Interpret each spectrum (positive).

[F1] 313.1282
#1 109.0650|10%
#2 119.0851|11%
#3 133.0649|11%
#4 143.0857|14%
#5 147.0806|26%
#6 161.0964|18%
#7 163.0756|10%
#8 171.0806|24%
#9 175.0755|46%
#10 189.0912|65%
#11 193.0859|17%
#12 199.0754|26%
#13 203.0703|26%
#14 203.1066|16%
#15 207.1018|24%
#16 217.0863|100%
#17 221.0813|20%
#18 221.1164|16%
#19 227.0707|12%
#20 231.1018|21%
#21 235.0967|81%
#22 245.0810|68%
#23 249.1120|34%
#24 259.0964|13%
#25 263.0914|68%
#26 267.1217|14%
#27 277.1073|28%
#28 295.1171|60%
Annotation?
Ion formula C15H21O7+; adduct and structure open. Estimated probability 1.00. Eluted at 5.0 min.

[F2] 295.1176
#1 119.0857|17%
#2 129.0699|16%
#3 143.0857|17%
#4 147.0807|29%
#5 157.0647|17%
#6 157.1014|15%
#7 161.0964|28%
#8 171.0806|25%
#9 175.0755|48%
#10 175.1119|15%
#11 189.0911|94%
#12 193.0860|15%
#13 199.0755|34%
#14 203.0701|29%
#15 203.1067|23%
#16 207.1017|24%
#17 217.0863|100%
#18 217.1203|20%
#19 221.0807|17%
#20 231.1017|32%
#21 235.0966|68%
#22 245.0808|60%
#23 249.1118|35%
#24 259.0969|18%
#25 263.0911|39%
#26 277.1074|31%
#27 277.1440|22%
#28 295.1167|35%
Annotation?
Ion formula C15H19O6+; adduct and structure open. Estimated probability 1.00. May be an in-source fragment of F1. Eluted at 5.1 min.

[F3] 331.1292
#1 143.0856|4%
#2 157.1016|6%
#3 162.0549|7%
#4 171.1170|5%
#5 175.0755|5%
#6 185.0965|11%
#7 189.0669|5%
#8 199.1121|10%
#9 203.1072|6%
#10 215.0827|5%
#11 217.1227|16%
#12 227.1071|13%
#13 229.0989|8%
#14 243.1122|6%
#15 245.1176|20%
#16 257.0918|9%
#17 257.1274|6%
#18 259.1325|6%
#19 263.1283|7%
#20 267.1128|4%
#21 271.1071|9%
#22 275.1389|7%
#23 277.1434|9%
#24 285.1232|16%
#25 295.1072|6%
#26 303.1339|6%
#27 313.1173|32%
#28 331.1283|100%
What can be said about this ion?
Likely formula C17H18N2O5 ([M+H]+, ion C17H19N2O5+). Estimated probability 0.74. Eluted at 5.1 min.

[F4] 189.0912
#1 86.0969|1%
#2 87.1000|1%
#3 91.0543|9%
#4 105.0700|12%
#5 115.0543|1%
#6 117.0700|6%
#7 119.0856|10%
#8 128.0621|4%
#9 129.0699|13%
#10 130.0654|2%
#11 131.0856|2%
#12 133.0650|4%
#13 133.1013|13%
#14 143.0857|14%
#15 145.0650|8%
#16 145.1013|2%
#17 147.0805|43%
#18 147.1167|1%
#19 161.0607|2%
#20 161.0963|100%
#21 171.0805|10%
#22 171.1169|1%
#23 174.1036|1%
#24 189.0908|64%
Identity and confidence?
Ion formula C12H13O2+; adduct and structure open. Estimated probability 1.00. Eluted at 5.2 min.

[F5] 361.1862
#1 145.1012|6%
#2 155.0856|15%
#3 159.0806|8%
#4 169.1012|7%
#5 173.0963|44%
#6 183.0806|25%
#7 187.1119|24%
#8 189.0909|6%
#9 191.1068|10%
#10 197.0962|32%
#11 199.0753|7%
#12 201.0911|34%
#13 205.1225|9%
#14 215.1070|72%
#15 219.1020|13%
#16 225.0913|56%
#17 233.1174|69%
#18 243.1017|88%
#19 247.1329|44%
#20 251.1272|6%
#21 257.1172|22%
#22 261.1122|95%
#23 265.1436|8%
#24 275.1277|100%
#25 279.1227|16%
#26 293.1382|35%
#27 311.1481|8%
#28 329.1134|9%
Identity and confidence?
Likely formula C17H28O8 ([M+H]+, ion C17H29O8+). Estimated probability 0.96. Eluted at 5.2 min.

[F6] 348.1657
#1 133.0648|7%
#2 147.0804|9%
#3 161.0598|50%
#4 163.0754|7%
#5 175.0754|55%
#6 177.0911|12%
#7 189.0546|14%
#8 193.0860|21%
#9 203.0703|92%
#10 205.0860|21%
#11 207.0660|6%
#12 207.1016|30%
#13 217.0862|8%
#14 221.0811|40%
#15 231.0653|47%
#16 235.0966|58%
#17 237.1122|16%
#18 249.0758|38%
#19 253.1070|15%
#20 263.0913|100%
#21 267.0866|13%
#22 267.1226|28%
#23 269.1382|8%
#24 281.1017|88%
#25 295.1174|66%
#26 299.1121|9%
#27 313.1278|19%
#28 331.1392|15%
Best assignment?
Likely formula C15H22O8 ([M+NH4]+, ion C15H26NO8+). Estimated probability 1.00. Eluted at 5.3 min.

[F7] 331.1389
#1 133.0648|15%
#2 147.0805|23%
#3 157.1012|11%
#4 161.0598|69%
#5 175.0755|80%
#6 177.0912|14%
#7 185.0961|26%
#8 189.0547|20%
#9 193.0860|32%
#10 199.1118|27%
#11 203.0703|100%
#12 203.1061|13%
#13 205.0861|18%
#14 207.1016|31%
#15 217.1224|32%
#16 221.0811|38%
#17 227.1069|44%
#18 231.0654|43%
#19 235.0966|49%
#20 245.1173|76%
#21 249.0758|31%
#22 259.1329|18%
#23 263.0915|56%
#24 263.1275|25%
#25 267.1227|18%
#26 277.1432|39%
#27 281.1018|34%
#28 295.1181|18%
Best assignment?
Likely formula C15H22O8 ([M+H]+, ion C15H23O8+). Estimated probability 0.98. Eluted at 5.3 min.

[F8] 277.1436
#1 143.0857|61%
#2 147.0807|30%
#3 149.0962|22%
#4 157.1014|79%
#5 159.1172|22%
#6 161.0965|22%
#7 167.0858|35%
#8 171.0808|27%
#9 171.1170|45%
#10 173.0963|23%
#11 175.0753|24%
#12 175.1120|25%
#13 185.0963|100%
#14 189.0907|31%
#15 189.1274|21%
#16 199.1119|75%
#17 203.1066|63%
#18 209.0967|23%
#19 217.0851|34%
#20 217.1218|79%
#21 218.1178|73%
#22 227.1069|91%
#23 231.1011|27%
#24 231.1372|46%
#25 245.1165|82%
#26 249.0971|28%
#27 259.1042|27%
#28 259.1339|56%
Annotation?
No annotation. Eluted at 5.3 min.

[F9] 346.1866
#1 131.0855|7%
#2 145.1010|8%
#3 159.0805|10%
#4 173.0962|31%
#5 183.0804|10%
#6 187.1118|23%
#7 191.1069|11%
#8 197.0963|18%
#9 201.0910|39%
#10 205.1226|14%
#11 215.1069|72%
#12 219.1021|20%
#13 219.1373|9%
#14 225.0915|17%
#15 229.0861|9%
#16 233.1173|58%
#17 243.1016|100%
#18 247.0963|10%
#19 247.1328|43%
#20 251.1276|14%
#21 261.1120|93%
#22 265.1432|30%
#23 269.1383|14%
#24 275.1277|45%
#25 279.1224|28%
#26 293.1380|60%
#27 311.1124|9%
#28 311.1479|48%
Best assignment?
Likely formula C16H24O7 ([M+NH4]+, ion C16H28NO7+). Estimated probability 0.96. Eluted at 5.3 min.

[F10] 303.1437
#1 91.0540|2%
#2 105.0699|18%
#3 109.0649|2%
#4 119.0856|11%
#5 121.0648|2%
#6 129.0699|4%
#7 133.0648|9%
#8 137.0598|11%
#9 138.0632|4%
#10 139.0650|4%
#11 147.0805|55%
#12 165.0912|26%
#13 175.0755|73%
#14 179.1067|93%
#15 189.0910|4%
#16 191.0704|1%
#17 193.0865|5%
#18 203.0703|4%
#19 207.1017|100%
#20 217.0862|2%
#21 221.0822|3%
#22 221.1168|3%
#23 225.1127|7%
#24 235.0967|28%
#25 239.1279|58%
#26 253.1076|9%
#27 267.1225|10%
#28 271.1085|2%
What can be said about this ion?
Likely formula C14H22O7 ([M+H]+, ion C14H23O7+). Estimated probability 0.98. Eluted at 5.3 min.

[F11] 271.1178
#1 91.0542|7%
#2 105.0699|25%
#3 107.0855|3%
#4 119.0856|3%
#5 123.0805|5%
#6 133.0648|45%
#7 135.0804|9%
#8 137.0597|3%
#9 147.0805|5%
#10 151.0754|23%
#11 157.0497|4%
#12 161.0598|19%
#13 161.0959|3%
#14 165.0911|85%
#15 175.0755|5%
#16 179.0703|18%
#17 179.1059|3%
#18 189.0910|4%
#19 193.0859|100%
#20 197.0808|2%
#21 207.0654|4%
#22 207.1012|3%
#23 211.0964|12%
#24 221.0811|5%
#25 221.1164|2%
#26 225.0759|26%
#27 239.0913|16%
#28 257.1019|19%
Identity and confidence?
Ion formula C13H19O6+; adduct and structure open. Estimated probability 1.00. Eluted at 5.4 min.

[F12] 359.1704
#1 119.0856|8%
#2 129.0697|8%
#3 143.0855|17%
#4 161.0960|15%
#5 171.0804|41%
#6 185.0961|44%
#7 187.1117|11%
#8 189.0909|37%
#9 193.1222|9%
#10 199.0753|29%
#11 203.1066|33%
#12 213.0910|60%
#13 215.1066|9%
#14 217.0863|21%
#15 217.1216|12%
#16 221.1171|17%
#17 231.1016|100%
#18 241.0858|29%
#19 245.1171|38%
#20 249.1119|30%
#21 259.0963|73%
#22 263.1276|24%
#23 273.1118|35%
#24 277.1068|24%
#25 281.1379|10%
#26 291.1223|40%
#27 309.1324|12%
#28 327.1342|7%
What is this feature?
Likely formula C17H26O8 ([M+H]+, ion C17H27O8+). Estimated probability 0.95. Eluted at 5.5 min.

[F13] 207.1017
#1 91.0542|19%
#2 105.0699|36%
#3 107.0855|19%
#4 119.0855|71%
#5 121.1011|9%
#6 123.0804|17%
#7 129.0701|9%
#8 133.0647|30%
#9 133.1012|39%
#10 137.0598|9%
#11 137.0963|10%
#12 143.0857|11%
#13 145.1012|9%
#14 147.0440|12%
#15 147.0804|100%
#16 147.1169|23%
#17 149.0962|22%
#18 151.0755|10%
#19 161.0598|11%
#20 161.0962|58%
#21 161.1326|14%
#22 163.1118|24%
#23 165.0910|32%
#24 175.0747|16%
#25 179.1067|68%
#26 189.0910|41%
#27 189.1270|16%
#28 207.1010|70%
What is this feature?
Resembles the [M+H]+ spectrum of Terrecyclic Acid (C=C1C(=O)CC2C3CCC(C(=O)O)C12CC3(C)C, m/z 249.1485); the precursor differs by -C3H6. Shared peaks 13, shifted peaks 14. Ion C12H15O3+, neutral C12H14O3. The link is tentative. Eluted at 5.5 min.

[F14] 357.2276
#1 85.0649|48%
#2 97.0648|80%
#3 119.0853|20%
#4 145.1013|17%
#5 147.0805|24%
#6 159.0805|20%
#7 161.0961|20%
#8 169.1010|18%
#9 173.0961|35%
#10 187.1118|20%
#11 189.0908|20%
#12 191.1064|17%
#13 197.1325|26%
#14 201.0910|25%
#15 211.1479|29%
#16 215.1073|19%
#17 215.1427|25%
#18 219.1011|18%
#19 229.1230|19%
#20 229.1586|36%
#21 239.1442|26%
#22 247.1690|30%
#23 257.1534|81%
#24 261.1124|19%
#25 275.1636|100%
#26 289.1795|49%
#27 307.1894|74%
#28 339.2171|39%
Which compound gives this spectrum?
Likely formula C19H32O6 ([M+H]+, ion C19H33O6+). Estimated probability 0.93. Eluted at 5.6 min.

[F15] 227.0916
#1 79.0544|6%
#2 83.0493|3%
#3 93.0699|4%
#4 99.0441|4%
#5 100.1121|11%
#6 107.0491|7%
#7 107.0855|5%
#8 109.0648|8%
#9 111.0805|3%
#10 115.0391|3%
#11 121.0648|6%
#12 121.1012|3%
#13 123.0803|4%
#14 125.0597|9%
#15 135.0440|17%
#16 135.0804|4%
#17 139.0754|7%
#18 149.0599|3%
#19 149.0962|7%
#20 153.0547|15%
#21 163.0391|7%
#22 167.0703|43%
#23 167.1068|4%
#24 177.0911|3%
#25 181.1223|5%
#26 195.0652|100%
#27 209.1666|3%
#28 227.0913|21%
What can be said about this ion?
Ion formula C11H15O5+; adduct and structure open. Estimated probability 1.00. Eluted at 5.6 min.

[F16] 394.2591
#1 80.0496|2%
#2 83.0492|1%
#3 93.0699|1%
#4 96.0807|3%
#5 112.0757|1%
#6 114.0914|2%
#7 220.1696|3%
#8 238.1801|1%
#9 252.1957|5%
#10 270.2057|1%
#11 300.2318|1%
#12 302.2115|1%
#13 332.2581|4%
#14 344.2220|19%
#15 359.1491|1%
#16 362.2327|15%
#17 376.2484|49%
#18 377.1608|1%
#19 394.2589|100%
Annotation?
Ion formula C22H36NO5+; adduct and structure open. Estimated probability 1.00. Eluted at 5.7 min.

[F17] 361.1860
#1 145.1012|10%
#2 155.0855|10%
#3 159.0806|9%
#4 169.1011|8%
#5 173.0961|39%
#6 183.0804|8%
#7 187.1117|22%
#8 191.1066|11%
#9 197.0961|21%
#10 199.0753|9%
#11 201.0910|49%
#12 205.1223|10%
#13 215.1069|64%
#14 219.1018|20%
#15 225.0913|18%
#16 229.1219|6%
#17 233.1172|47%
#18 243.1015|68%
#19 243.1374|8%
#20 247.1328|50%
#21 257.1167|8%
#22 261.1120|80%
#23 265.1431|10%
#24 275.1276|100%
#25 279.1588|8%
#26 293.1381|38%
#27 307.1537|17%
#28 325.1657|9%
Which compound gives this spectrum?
Likely formula C17H28O8 ([M+H]+, ion C17H29O8+). Estimated probability 0.96. Eluted at 5.7 min.

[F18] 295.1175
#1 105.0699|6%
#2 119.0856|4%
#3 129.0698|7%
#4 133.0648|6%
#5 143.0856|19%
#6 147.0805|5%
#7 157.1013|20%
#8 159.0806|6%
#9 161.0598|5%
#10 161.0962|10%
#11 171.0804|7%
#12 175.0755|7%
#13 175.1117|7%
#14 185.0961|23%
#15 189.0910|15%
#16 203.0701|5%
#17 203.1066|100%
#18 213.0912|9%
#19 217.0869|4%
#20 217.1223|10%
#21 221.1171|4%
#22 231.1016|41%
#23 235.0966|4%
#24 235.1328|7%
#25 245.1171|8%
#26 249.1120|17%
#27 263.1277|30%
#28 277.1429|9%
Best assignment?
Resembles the [M+H]+ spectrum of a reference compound (CC1C(=O)OC2C1CCC1(C)C(=O)C(=O)C(O)C(C)C21, m/z 281.1384); the precursor differs by +O -H2. (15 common, 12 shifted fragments) Formula C15H18O6, [M+H]+. Reads as CH2 oxidized to a carbonyl. The scaffold is a hypothesis. Eluted at 5.7 min.

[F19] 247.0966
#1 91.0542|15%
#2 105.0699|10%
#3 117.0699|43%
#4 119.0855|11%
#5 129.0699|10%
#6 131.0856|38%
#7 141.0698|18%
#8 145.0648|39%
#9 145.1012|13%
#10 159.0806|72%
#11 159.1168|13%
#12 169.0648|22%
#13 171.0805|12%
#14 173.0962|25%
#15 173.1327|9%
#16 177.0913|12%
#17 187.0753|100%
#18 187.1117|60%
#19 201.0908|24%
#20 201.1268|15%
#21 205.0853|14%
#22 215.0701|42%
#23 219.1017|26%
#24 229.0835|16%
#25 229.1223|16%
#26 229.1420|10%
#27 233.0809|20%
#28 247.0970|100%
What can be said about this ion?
Ion formula C14H15O4+; adduct and structure open. Estimated probability 1.00. Eluted at 5.7 min.

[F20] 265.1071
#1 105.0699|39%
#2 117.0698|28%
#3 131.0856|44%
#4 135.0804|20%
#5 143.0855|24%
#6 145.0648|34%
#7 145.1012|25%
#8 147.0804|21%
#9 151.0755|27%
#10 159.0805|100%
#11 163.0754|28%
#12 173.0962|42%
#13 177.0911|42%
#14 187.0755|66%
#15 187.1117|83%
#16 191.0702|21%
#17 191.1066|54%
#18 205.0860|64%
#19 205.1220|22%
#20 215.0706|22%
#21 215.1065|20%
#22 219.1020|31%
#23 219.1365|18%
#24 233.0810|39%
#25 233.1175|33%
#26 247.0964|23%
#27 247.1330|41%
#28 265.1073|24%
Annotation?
Ion formula C14H17O5+; adduct and structure open. Estimated probability 0.99. Eluted at 5.8 min.

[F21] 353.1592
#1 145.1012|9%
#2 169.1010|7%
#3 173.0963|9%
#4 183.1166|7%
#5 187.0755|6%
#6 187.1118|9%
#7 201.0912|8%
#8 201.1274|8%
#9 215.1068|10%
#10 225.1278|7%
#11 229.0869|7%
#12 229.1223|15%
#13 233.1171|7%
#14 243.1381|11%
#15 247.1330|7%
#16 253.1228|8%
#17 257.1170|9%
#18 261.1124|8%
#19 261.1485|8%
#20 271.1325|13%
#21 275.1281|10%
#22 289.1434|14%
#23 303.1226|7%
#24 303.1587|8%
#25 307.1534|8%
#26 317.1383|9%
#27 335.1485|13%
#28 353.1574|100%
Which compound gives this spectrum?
Unassigned. Eluted at 5.8 min.

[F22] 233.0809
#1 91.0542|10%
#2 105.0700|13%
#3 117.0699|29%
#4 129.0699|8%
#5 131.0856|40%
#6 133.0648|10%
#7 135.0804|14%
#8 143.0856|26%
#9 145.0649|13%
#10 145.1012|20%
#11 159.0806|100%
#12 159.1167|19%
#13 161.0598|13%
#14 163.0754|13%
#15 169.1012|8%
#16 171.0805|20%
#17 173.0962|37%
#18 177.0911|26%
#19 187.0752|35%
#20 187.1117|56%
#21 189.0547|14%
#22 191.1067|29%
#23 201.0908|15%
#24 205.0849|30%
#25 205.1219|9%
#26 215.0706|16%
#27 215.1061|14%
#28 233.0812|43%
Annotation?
Ion formula C13H13O4+; adduct and structure open. Estimated probability 0.99. Eluted at 5.9 min.

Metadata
Source given for the study: environmental samples
Acquired on: Q Exactive
Sample: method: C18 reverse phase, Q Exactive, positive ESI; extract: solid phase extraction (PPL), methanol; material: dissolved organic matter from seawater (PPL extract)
Project: Lab ETNP 2017 and 2018
